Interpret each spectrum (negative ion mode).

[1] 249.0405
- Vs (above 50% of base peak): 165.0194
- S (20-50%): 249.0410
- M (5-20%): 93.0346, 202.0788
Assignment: Ion C12H9O6-, likely [M-H]- of C12H10O6; structure open. (p = 0.93).
Annotated peaks: 93.0346 C6H5O-; 165.0194 C8H5O4- loss of C4H4O2; 249.0410 C12H9O6- (precursor)

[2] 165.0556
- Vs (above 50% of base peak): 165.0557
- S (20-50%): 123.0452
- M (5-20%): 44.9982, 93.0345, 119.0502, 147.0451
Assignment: Ion formula C9H9O3-; adduct and structure open. (p = 1.00).
Annotated peaks: 44.9982 CHO2-; 93.0345 C6H5O- loss of C3H4O2; 119.0502 C8H7O- loss of CH2O2; 123.0452 C7H7O2- loss of C2H2O; 147.0451 C9H7O2- loss of H2O; 165.0557 C9H9O3- (precursor)

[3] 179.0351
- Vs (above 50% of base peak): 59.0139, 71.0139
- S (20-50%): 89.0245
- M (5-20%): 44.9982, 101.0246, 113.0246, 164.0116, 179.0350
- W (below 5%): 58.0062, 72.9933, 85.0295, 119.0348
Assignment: Ion formula C9H7O4-; adduct and structure open. (p = 1.00).
Annotated peaks: 44.9982 CHO2-; 59.0139 C2H3O2-; 71.0139 C3H3O2-; 113.0246 C5H5O3- loss of C4H2O; 179.0350 C9H7O4- (precursor)

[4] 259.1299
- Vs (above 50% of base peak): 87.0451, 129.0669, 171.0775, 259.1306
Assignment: Ion formula C11H19N2O5-; adduct and structure open. Likely class: Carboxylic acids and derivatives. (p = 0.98).
Annotated peaks: 87.0451 C4H7O2-; 129.0669 C5H9N2O2-; 171.0775 C7H11N2O3- loss of C4H8O2; 259.1306 C11H19N2O5- (precursor)

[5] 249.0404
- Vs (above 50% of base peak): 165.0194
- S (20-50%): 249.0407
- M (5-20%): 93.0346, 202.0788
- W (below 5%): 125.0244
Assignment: Ion C12H9O6-, likely [M-H]- of C12H10O6; structure open. (p = 0.93).
Annotated peaks: 93.0346 C6H5O-; 165.0194 C8H5O4- loss of C4H4O2; 249.0407 C12H9O6- (precursor)

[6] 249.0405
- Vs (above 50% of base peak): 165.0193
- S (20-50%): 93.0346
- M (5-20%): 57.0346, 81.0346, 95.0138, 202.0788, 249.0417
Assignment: Ion C12H9O6-, likely [M-H]- of C12H10O6; structure open. (p = 0.93).
Annotated peaks: 81.0346 C5H5O-; 93.0346 C6H5O-; 95.0138 C5H3O2-; 165.0193 C8H5O4- loss of C4H4O2; 249.0417 C12H9O6- (precursor)

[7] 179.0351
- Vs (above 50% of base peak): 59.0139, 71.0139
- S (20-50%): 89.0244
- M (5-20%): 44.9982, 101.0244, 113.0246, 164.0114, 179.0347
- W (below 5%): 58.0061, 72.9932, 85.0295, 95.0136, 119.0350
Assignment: Ion formula C9H7O4-; adduct and structure open. (p = 1.00).
Annotated peaks: 44.9982 CHO2-; 59.0139 C2H3O2-; 71.0139 C3H3O2-; 113.0246 C5H5O3- loss of C4H2O; 179.0347 C9H7O4- (precursor)

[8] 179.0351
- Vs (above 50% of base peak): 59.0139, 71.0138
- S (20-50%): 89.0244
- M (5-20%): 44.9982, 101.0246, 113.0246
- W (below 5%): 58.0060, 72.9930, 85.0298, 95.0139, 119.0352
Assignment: Ion formula C9H7O4-; adduct and structure open. (p = 1.00).
Annotated peaks: 44.9982 CHO2-; 59.0139 C2H3O2-; 71.0138 C3H3O2-; 113.0246 C5H5O3- loss of C4H2O
